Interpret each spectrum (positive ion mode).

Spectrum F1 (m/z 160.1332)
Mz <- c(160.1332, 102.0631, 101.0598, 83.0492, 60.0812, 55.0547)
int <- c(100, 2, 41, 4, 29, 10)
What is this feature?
Main product ions: 101.0598 C5H9O2+, 60.0812 C3H10N+, 55.0547 C4H7+. Composition C8H18NO2+; not identified further. Confidence 1.00. Eluted at 17 s.

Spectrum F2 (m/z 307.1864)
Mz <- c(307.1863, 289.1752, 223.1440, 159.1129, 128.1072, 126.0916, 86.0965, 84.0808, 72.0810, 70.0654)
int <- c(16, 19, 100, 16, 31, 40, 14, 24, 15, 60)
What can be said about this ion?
Assigned ions: 289.1752 C13H25N2O5+, 223.1440 C12H19N2O2+, 128.1072 C7H14NO+, 126.0916 C7H12NO+, 84.0808 C5H10N+, 70.0654 C4H8N+. Likely formula C13H26N2O6 ([M+H]+, ion C13H27N2O6+). Class: Organooxygen compounds. Confidence 0.95. Eluted at 20 s.
Candidates for C13H26N2O6 [M+H]+, with the chance of each: CC(=O)NCCCCCNCC(=O)C(O)C(O)C(O)CO (in silico) (0.22); other (0.78)

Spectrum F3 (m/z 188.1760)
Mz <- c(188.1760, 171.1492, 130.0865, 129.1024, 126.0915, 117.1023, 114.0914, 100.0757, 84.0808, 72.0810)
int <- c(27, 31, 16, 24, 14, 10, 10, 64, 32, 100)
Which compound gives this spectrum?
Peaks explained: 171.1492 C9H19N2O+, 100.0757 C5H10NO+, 84.0808 C5H10N+, 72.0810 C4H10N+. [M+H]+ of N1-Acetylspermidine (C9H21N3O); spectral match. CC(=O)NCCCNCCCCN. (Organic acids and derivatives > Carboximidic acids and derivatives). Eluted at 16 s.

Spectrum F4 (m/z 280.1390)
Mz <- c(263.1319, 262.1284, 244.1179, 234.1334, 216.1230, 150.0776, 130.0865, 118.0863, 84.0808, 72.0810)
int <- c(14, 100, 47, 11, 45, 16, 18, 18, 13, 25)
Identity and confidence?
Likely formula C11H21NO7 ([M+H]+, ion C11H22NO7+). Class: Carboxylic acids and derivatives. Confidence 0.92. Eluted at 19 s.
Candidates for C11H21NO7 [M+H]+, with the chance of each: N-(1-deoxy-fructopyranos-1-yl)-valine betaine, CC(C)C(NCC1(O)OCC(O)C(O)C1O)C(=O)O (0.16); N-(1-Deoxy-1-fructosyl)valine, CC(C)C(NCC1(O)OC(CO)C(O)C1O)C(=O)O (0.13); CC(C)C(NCC(=O)C(O)C(O)C(O)CO)C(=O)O (0.11); other (0.60)

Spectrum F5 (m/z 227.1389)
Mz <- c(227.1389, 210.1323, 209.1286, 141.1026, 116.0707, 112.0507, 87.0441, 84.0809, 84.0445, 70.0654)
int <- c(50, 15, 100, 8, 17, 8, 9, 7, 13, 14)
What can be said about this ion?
Fragment formulas: 209.1286 C11H17N2O2+, 116.0707 C5H10NO2+. Likely formula C11H18N2O3 ([M+H]+, ion C11H19N2O3+). Confidence 0.82. Eluted at 19 s.

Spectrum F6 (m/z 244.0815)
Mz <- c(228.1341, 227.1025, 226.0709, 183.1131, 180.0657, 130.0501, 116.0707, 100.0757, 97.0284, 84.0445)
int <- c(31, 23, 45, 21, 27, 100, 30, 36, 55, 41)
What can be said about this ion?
Likely formula C10H13NO6 ([M+H]+, ion C10H14NO6+). Class: Carboxylic acids and derivatives. Confidence 0.96. Eluted at 20 s.
Candidates for C10H13NO6 [M+H]+, with the chance of each: CC(=O)C=CC(=O)NC(CCC(=O)O)C(=O)O (in silico) (0.14); CC(C=O)=CC(=O)NC(CCC(=O)O)C(=O)O (in silico) (0.05); other (0.81)

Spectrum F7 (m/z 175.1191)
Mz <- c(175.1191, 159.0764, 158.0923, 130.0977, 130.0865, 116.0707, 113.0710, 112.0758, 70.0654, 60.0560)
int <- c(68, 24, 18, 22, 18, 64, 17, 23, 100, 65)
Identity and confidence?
[M+H]+ of C6H14N4O2. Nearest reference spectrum Arginine, N=C(N)NCCCC(N)C(=O)O; the fit is partial, so an isomer is as likely. Compound class: Organic acids and derivatives > Carboxylic acids and derivatives. Eluted at 15 s.

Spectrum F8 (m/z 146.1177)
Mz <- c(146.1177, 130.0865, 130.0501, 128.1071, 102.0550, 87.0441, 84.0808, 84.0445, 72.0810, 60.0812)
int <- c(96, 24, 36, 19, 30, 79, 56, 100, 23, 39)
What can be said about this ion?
Fragment formulas: 130.0865 C6H12NO2+, 102.0550 C4H8NO2+, 87.0441 C4H7O2+, 84.0808 C5H10N+, 84.0445 C4H6NO+, 60.0812 C3H10N+. Composition C7H16NO2+; not identified further. Confidence 1.00. Eluted at 16 s.

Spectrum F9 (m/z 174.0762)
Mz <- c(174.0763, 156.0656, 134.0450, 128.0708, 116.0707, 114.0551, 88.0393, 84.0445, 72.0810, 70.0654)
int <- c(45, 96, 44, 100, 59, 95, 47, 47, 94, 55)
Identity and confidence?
Peaks explained: 156.0656 C7H10NO3+, 128.0708 C6H10NO2+, 116.0707 C5H10NO2+, 114.0551 C5H8NO2+, 72.0810 C4H10N+, 70.0654 C4H8N+. Likely formula C7H11NO4 ([M+H]+, ion C7H12NO4+). Confidence 0.90. Eluted at 19 s.

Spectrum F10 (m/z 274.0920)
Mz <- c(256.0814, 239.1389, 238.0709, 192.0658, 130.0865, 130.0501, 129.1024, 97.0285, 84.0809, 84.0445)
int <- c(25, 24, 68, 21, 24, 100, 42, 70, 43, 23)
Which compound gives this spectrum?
Fragments: 130.0501 C5H8NO3+, 97.0285 C5H5O2+. Tentative composition C11H16NO7+. Confidence 0.74. Eluted at 20 s.

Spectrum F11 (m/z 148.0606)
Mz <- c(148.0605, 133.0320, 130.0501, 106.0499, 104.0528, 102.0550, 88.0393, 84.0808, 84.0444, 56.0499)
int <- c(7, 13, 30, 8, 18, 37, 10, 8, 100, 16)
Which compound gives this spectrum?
Main product ions: 130.0501 C5H8NO3+, 106.0499 C3H8NO3+, 102.0550 C4H8NO2+, 88.0393 C3H6NO2+, 84.0444 C4H6NO+, 56.0499 C3H6N+. Best structure, with high confidence: glutamic acid, NC(CCC(=O)O)C(=O)O (C5H9NO4, [M+H]+). Class: Carboxylic acids and derivatives. Confidence 0.90. Eluted at 18 s.
Candidates for C5H9NO4 [M+H]+, with the chance of each: glutamic acid, NC(CCC(=O)O)C(=O)O (0.90); other (0.10)

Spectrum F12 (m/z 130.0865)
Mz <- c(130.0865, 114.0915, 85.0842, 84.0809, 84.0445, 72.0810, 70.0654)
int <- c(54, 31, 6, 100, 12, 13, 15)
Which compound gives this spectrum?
Assigned ions: 84.0809 C5H10N+, 70.0654 C4H8N+. Likely formula C6H11NO2 ([M+H]+, ion C6H12NO2+). Class: Carboxylic acids and derivatives. Confidence 0.98. Eluted at 18 s.
Candidates for C6H11NO2 [M+H]+, with the chance of each: Pipecolic acid, O=C(O)C1CCCCN1 (0.17); 2-iminohexanoic acid, CCCCC(=N)C(=O)O (0.04); other (0.79)

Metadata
Organism: Homo sapiens
Mass spectrometer: Q Exactive
Preparation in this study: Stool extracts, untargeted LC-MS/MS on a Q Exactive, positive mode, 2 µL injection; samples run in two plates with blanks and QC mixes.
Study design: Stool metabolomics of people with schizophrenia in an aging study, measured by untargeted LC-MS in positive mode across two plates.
Method: positive mode, Q Exactive
Material: stool
Clinical group: schizophrenia
Dataset: Schizophrenia and aging study
MassIVE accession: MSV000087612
